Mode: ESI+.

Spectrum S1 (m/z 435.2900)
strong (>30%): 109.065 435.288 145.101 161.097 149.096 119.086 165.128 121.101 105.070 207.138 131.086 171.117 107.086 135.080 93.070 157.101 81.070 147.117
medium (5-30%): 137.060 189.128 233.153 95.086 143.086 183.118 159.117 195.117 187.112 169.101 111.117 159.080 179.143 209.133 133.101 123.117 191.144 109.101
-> The ion is C29H39O3+. Estimated probability 0.93. Eluted at 6.9 min.
Annotated peaks: 435.288 C29H39O3+ precursor; 233.153 C15H21O2+; 209.133 C16H17+; 207.138 C13H19O2+; 195.117 C15H15+; 191.144 C13H19O+; 189.128 C13H17O+; 187.112 C13H15O+; 183.118 C14H15+; 179.143 C12H19O+; 171.117 C13H15+; 169.101 C13H13+; 165.128 C11H17O+; 161.097 C11H13O+; 159.117 C12H15+; 159.080 C11H11O+; 157.101 C12H13+; 149.096 C10H13O+; 147.117 C11H15+; 145.101 C11H13+; 143.086 C11H11+; 137.060 C8H9O2+; 135.080 C9H11O+; 133.101 C10H13+; 131.086 C10H11+; 123.117 C9H15+; 121.101 C9H13+; 119.086 C9H11+; 111.117 C8H15+; 109.101 C8H13+; 109.065 C7H9O+; 107.086 C8H11+; 105.070 C8H9+; 95.086 C7H11+; 93.070 C7H9+; 81.070 C6H9+

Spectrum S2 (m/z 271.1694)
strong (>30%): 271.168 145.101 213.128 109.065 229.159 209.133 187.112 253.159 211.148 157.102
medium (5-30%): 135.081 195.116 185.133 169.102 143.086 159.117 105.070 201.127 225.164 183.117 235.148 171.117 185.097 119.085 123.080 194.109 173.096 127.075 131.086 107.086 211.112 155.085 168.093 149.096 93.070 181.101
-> The ion is C18H23O2+. Estimated probability 1.00. Eluted at 4.9 min.
Annotated peaks: 271.168 C18H23O2+ precursor; 253.159 C18H21O+ loss of H2O; 235.148 C18H19+ loss of 2 H2O; 229.159 C16H21O+ loss of C2H2O; 225.164 C17H21+ loss of CH2O2; 213.128 C15H17O+ loss of C3H6O; 211.148 C16H19+ loss of C2H4O2; 211.112 C15H15O+ loss of C3H8O; 209.133 C16H17+ loss of C2H6O2; 201.127 C14H17O+ loss of C4H6O; 195.116 C15H15+ loss of C3H8O2; 194.109 C15H14+•; 187.112 C13H15O+ loss of C5H8O; 185.133 C14H17+ loss of C4H6O2; 185.097 C13H13O+ loss of C5H10O; 183.117 C14H15+ loss of C4H8O2; 181.101 C14H13+ loss of C4H10O2; 173.096 C12H13O+ loss of C6H10O; 171.117 C13H15+; 169.102 C13H13+; 168.093 C13H12+•; 159.117 C12H15+; 157.102 C12H13+; 155.085 C12H11+; 149.096 C10H13O+; 145.101 C11H13+; 143.086 C11H11+; 135.081 C9H11O+; 131.086 C10H11+; 127.075 C7H11O2+; 123.080 C8H11O+; 119.085 C9H11+; 109.065 C7H9O+; 107.086 C8H11+; 105.070 C8H9+; 93.070 C7H9+

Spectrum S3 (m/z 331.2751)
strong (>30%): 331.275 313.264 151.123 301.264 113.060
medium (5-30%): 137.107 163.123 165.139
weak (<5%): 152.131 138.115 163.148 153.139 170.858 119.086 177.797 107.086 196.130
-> Tentative composition C21H35N2O+. Estimated probability 0.82. Eluted at 4.0 min.
Annotated peaks: 331.275 C21H35N2O+ precursor; 313.264 C21H33N2+ loss of H2O; 301.264 C20H33N2+ loss of CH2O; 165.139 C10H17N2+; 163.123 C10H15N2+; 151.123 C9H15N2+; 137.107 C8H13N2+
Chance of each structure for C21H34N2O [M+H]+: CCCCCCN1CCc2c(C)cc(C)c(NC(=O)C(C)(C)C)c21, p=0.08; CC(=NN)C1CCC2C3CC=C4CC(O)CCC4(C)C3CCC12C, p=0.06; other, p=0.86

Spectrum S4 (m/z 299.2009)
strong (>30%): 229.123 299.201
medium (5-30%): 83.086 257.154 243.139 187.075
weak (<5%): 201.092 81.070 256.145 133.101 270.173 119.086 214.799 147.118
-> The ion is C20H27O2+. Estimated probability 1.00. Eluted at 4.8 min.
Annotated peaks: 299.201 C20H27O2+ precursor; 257.154 C17H21O2+ loss of C3H6; 243.139 C16H19O2+ loss of C4H8; 229.123 C15H17O2+ loss of C5H10; 187.075 C12H11O2+; 83.086 C6H11+

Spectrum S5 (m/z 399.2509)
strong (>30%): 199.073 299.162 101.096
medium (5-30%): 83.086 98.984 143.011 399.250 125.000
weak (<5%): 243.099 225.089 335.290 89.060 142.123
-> Putatively Tri(butoxyethyl)phosphate (C18H39O7P, [M+H]+): CCCCOCCOP(=O)(OCCOCCCC)OCCOCCCC Isomers are not excluded. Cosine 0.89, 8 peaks. Eluted at 5.2 min.
Annotated peaks: 399.250 C18H40O7P+ precursor; 299.162 C12H28O6P+ from *OP(=O)(OCCOCCCC)OCCOCCCC; 243.099 C8H20O6P+; 225.089 C8H18O5P+; 199.073 C6H16O5P+; 143.011 C2H8O5P+; 125.000 C2H6O4P+; 101.096 C6H13O+ from *CCOCCCC; 98.984 H4O4P+; 83.086 C6H11+

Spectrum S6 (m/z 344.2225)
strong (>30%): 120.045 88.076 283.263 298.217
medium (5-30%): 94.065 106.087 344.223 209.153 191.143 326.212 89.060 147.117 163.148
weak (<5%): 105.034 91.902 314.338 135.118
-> The ion is C21H30NO3+. Estimated probability 0.95. Eluted at 5.3 min.
Annotated peaks: 344.223 C21H30NO3+ precursor; 326.212 C21H28NO2+ loss of H2O; 298.217 C20H28NO+ loss of CH2O2; 209.153 C13H21O2+; 191.143 C13H19O+; 163.148 C12H19+; 147.117 C11H15+; 120.045 C7H6NO+; 106.087 C4H12NO2+; 105.034 C7H5O+; 94.065 C6H8N+; 88.076 C4H10NO+

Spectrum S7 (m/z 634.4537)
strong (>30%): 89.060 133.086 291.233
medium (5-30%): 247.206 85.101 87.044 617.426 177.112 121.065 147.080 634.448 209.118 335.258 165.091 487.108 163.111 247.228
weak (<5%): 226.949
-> Tentative: Nonoxynol-9 (C33H60O10, [M+NH4]+), CCCCCCCCCc1ccc(OCCOCCOCCOCCOCCOCCOCCOCCOCCO)cc1, or a close isomer. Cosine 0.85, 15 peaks. Eluted at 5.4 min.
Annotated peaks: 634.448 C33H64NO10+ precursor; 617.426 C33H61O10+ loss of NH3; 335.258 C21H35O3+; 291.233 C19H31O2+; 247.206 C17H27O+; 209.118 C12H17O3+; 177.112 C8H17O4+; 165.091 C10H13O2+; 163.111 C11H15O+; 147.080 C10H11O+; 133.086 C6H13O3+; 121.065 C8H9O+; 89.060 C4H9O2+; 87.044 C4H7O2+; 85.101 C6H13+

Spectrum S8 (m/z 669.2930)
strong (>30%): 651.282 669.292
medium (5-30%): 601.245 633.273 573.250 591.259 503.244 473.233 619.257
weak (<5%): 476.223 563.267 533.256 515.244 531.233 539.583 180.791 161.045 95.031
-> Likely formula C37H40N4O8 ([M+H]+, ion C37H41N4O8+). Class: Tetrapyrroles and derivatives. Estimated probability 0.95. Eluted at 6.3 min.
Annotated peaks: 669.292 C37H41N4O8+ precursor; 651.282 C37H39N4O7+ loss of H2O; 633.273 C37H37N4O6+ loss of 2 H2O; 619.257 C36H35N4O6+ loss of CH6O2; 601.245 C36H33N4O5+ loss of CH8O3; 591.259 C35H35N4O5+ loss of C2H6O3; 563.267 C34H35N4O4+; 476.223 C32H30NO3+
Chance of each structure for C37H40N4O8 [M+H]+: C=Cc1c(C)c2cc3nc(c4c5nc(cc6[nH]c(cc1[nH]2)c(C)c6CC)C(C)=C5C(=O)OC4(O)C(=O)OC)C(CCC(=O)OCCO)C3C, p=0.35; other, p=0.65

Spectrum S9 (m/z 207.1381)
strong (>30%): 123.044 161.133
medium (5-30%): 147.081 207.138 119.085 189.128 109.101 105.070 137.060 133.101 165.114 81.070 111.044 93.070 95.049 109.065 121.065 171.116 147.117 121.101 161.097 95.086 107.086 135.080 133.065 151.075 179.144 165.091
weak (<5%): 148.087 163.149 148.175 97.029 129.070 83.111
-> The ion is C13H19O2+. Estimated probability 0.99. Eluted at 3.4 min.
Annotated peaks: 207.138 C13H19O2+ precursor; 189.128 C13H17O+ loss of H2O; 179.144 C12H19O+ loss of CO; 171.116 C13H15+ loss of 2 H2O; 165.091 C10H13O2+ loss of C3H6; 161.133 C12H17+ loss of CH2O2; 161.097 C11H13O+ loss of C2H6O; 151.075 C9H11O2+ loss of C4H8; 147.117 C11H15+ loss of C2H4O2; 147.081 C10H11O+ loss of C3H8O; 137.060 C8H9O2+ loss of C5H10; 135.080 C9H11O+ loss of C4H8O; 133.101 C10H13+ loss of C3H6O2; 133.065 C9H9O+ loss of C4H10O; 123.044 C7H7O2+ loss of C6H12; 121.101 C9H13+ loss of C4H6O2; 121.065 C8H9O+ loss of C5H10O; 119.085 C9H11+ loss of C4H8O2; 111.044 C6H7O2+ loss of C7H12; 109.101 C8H13+ loss of C5H6O2; 109.065 C7H9O+ loss of C6H10O; 107.086 C8H11+; 105.070 C8H9+; 95.086 C7H11+; 95.049 C6H7O+; 93.070 C7H9+; 81.070 C6H9+

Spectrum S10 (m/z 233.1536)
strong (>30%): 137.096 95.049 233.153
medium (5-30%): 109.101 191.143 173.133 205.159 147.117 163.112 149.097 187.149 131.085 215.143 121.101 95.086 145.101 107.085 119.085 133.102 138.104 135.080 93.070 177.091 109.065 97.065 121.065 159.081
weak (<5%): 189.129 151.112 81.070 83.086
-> The ion is C15H21O2+. Estimated probability 1.00. Eluted at 4.2 min.
Annotated peaks: 233.153 C15H21O2+ precursor; 215.143 C15H19O+ loss of H2O; 205.159 C14H21O+ loss of CO; 191.143 C13H19O+ loss of C2H2O; 187.149 C14H19+ loss of CH2O2; 177.091 C11H13O2+ loss of C4H8; 173.133 C13H17+ loss of C2H4O2; 163.112 C11H15O+ loss of C4H6O; 159.081 C11H11O+ loss of C4H10O; 151.112 C10H15O+ loss of C5H6O; 149.097 C10H13O+ loss of C5H8O; 147.117 C11H15+ loss of C4H6O2; 145.101 C11H13+ loss of C4H8O2; 137.096 C9H13O+ loss of C6H8O; 135.080 C9H11O+ loss of C6H10O; 133.102 C10H13+; 131.085 C10H11+; 121.101 C9H13+; 121.065 C8H9O+; 119.085 C9H11+; 109.101 C8H13+; 109.065 C7H9O+; 107.085 C8H11+; 97.065 C6H9O+; 95.086 C7H11+; 95.049 C6H7O+; 93.070 C7H9+; 83.086 C6H11+; 81.070 C6H9+

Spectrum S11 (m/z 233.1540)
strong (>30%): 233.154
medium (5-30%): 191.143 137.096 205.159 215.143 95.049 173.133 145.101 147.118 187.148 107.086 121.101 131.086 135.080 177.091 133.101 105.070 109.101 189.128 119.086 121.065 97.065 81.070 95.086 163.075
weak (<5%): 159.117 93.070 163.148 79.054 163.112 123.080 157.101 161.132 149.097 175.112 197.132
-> The ion is C15H21O2+. Estimated probability 1.00. Eluted at 4.0 min.
Annotated peaks: 233.154 C15H21O2+ precursor; 215.143 C15H19O+ loss of H2O; 205.159 C14H21O+ loss of CO; 197.132 C15H17+ loss of 2 H2O; 191.143 C13H19O+ loss of C2H2O; 189.128 C13H17O+ loss of C2H4O; 187.148 C14H19+ loss of CH2O2; 177.091 C11H13O2+ loss of C4H8; 175.112 C12H15O+ loss of C3H6O; 173.133 C13H17+ loss of C2H4O2; 163.148 C12H19+ loss of C3H2O2; 163.112 C11H15O+ loss of C4H6O; 163.075 C10H11O2+ loss of C5H10; 161.132 C12H17+ loss of C3H4O2; 159.117 C12H15+ loss of C3H6O2; 157.101 C12H13+ loss of C3H8O2; 149.097 C10H13O+ loss of C5H8O; 147.118 C11H15+ loss of C4H6O2; 145.101 C11H13+ loss of C4H8O2; 137.096 C9H13O+ loss of C6H8O; 135.080 C9H11O+ loss of C6H10O; 133.101 C10H13+; 131.086 C10H11+; 123.080 C8H11O+; 121.101 C9H13+; 121.065 C8H9O+; 119.086 C9H11+; 109.101 C8H13+; 107.086 C8H11+; 105.070 C8H9+; 97.065 C6H9O+; 95.086 C7H11+; 95.049 C6H7O+; 93.070 C7H9+; 81.070 C6H9+; 79.054 C6H7+

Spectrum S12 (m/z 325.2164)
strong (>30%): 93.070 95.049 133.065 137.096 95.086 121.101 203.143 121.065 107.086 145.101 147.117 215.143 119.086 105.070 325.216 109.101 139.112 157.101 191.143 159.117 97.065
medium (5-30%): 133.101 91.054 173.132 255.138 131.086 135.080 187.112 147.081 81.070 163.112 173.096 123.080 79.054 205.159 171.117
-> The ion is C22H29O2+. Estimated probability 1.00. Eluted at 5.5 min.
Annotated peaks: 325.216 C22H29O2+ precursor; 255.138 C17H19O2+ loss of C5H10; 215.143 C15H19O+; 205.159 C14H21O+; 203.143 C14H19O+; 191.143 C13H19O+; 187.112 C13H15O+; 173.132 C13H17+; 173.096 C12H13O+; 171.117 C13H15+; 163.112 C11H15O+; 159.117 C12H15+; 157.101 C12H13+; 147.117 C11H15+; 147.081 C10H11O+; 145.101 C11H13+; 139.112 C9H15O+; 137.096 C9H13O+; 135.080 C9H11O+; 133.101 C10H13+; 133.065 C9H9O+; 131.086 C10H11+; 123.080 C8H11O+; 121.101 C9H13+; 121.065 C8H9O+; 119.086 C9H11+; 109.101 C8H13+; 107.086 C8H11+; 105.070 C8H9+; 97.065 C6H9O+; 95.086 C7H11+; 95.049 C6H7O+; 93.070 C7H9+; 91.054 C7H7+; 81.070 C6H9+; 79.054 C6H7+

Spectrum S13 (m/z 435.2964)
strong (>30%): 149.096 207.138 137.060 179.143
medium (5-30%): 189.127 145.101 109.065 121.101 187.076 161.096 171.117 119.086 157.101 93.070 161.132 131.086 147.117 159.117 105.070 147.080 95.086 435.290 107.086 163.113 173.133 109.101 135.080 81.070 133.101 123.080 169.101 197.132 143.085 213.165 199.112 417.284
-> Best formula C22H42O8 as [M+H]+; not identified further. Eluted at 6.5 min.
Annotated peaks: 417.284 C22H41O7+ loss of H2O; 213.165 C16H21+; 207.138 C13H19O2+; 199.112 C14H15O+; 197.132 C15H17+; 189.127 C13H17O+; 187.076 C12H11O2+; 179.143 C12H19O+; 173.133 C13H17+; 171.117 C13H15+; 169.101 C13H13+; 163.113 C11H15O+; 161.132 C12H17+; 161.096 C11H13O+; 159.117 C12H15+; 157.101 C12H13+; 149.096 C10H13O+; 147.117 C11H15+; 147.080 C10H11O+; 145.101 C11H13+; 143.085 C11H11+; 137.060 C8H9O2+; 135.080 C9H11O+; 133.101 C10H13+; 131.086 C10H11+; 123.080 C8H11O+; 121.101 C9H13+; 119.086 C9H11+; 109.101 C8H13+; 109.065 C7H9O+; 107.086 C8H11+; 105.070 C8H9+; 95.086 C7H11+; 93.070 C7H9+; 81.070 C6H9+

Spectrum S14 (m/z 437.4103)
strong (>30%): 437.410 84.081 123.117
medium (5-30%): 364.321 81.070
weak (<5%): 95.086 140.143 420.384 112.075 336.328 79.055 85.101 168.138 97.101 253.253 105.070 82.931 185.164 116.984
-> Likely formula C27H52N2O2 ([M+H]+, ion C27H53N2O2+). Estimated probability 0.87. Eluted at 6.9 min.
Annotated peaks: 437.410 C27H53N2O2+ precursor; 364.321 C23H42NO2+ loss of C4H11N; 140.143 C9H18N+; 123.117 C9H15+; 95.086 C7H11+; 84.081 C5H10N+; 81.070 C6H9+
Chance of each structure for C27H52N2O2 [M+H]+: CCCCCCCCCCCCCCCCC(=O)C(=O)NC1CC(C)(C)NC(C)(C)C1 (in silico), p=0.13; CCCCCCC(O)CC=CCCCCCCCC(=O)NC1CC(C)(C)NC(C)(C)C1 (in silico), p=0.07; other, p=0.80

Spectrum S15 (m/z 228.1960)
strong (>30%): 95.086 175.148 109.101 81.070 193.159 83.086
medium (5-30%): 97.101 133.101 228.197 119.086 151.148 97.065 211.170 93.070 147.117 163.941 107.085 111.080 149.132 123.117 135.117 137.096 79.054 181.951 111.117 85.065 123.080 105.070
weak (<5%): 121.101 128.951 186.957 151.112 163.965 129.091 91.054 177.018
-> The ion is C13H26NO2+. Estimated probability 1.00. Eluted at 3.9 min.
Annotated peaks: 228.197 C13H26NO2+ precursor; 211.170 C13H23O2+ loss of NH3; 193.159 C13H21O+ loss of H2O + NH3; 175.148 C13H19+ loss of 2 H2O + NH3; 151.148 C11H19+ loss of C2H7NO2; 149.132 C11H17+ loss of C2H9NO2; 147.117 C11H15+ loss of C2H11NO2; 135.117 C10H15+ loss of C3H11NO2; 133.101 C10H13+ loss of C3H13NO2; 123.117 C9H15+; 123.080 C8H11O+; 121.101 C9H13+; 119.086 C9H11+; 111.117 C8H15+; 111.080 C7H11O+; 109.101 C8H13+; 107.085 C8H11+; 105.070 C8H9+; 97.101 C7H13+; 97.065 C6H9O+; 95.086 C7H11+; 93.070 C7H9+; 85.065 C5H9O+; 83.086 C6H11+; 81.070 C6H9+; 79.054 C6H7+

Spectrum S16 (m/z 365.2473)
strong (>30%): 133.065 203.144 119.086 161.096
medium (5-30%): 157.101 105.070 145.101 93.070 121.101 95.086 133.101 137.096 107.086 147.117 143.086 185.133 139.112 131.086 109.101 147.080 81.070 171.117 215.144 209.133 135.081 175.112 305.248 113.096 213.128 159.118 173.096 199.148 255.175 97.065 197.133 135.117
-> Likely formula C25H32O2 ([M+H]+, ion C25H33O2+). Estimated probability 0.99. Eluted at 6.4 min.
Annotated peaks: 255.175 C18H23O+; 215.144 C15H19O+; 213.128 C15H17O+; 209.133 C16H17+; 203.144 C14H19O+; 199.148 C15H19+; 197.133 C15H17+; 185.133 C14H17+; 175.112 C12H15O+; 173.096 C12H13O+; 171.117 C13H15+; 161.096 C11H13O+; 159.118 C12H15+; 157.101 C12H13+; 147.117 C11H15+; 147.080 C10H11O+; 145.101 C11H13+; 143.086 C11H11+; 139.112 C9H15O+; 137.096 C9H13O+; 135.117 C10H15+; 135.081 C9H11O+; 133.101 C10H13+; 133.065 C9H9O+; 131.086 C10H11+; 121.101 C9H13+; 119.086 C9H11+; 113.096 C7H13O+; 109.101 C8H13+; 107.086 C8H11+; 105.070 C8H9+; 97.065 C6H9O+; 95.086 C7H11+; 93.070 C7H9+; 81.070 C6H9+
Chance of each structure for C25H32O2 [M+H]+: CC(C=O)=CC=CC=C(C)C=CC=C(C)C=CC1=C(C)C(=O)CCC1(C)C (in silico), p=0.09; CC(C=CC1=C(O)CCCC1(C)C)=CC=CC(C)=Cc1ccc(O)c(C)c1, p=0.04; other, p=0.87

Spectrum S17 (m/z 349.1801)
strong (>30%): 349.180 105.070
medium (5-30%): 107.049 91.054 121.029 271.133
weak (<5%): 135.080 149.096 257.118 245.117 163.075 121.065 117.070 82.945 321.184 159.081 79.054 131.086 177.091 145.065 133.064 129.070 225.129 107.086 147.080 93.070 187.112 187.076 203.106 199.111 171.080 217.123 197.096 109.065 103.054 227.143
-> Likely formula C23H24O3 ([M+H]+, ion C23H25O3+). Estimated probability 0.96. Eluted at 5.1 min.
Annotated peaks: 349.180 C23H25O3+ precursor; 271.133 C17H19O3+ loss of C6H6; 257.118 C16H17O3+ loss of C7H8; 245.117 C15H17O3+; 163.075 C10H11O2+; 149.096 C10H13O+; 135.080 C9H11O+; 121.065 C8H9O+; 121.029 C7H5O2+; 117.070 C9H9+; 107.049 C7H7O+; 105.070 C8H9+; 91.054 C7H7+

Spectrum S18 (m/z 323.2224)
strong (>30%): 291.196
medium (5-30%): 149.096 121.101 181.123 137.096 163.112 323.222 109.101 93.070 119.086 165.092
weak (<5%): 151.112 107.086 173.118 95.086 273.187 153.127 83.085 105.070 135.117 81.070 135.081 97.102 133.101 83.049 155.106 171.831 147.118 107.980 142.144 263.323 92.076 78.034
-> The ion is C19H31O4+. Estimated probability 1.00. Eluted at 4.9 min.
Annotated peaks: 323.222 C19H31O4+ precursor; 291.196 C18H27O3+ loss of CH4O; 181.123 C11H17O2+; 173.118 C9H17O3+; 165.092 C10H13O2+; 163.112 C11H15O+; 151.112 C10H15O+; 149.096 C10H13O+; 137.096 C9H13O+; 121.101 C9H13+; 119.086 C9H11+; 109.101 C8H13+; 107.086 C8H11+; 95.086 C7H11+; 93.070 C7H9+

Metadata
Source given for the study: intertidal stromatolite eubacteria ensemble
Acquired on: Q Exactive
Preparation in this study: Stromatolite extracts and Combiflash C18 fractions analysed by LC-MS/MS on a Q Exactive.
Sample metadata: setting: intertidal pool
Dataset: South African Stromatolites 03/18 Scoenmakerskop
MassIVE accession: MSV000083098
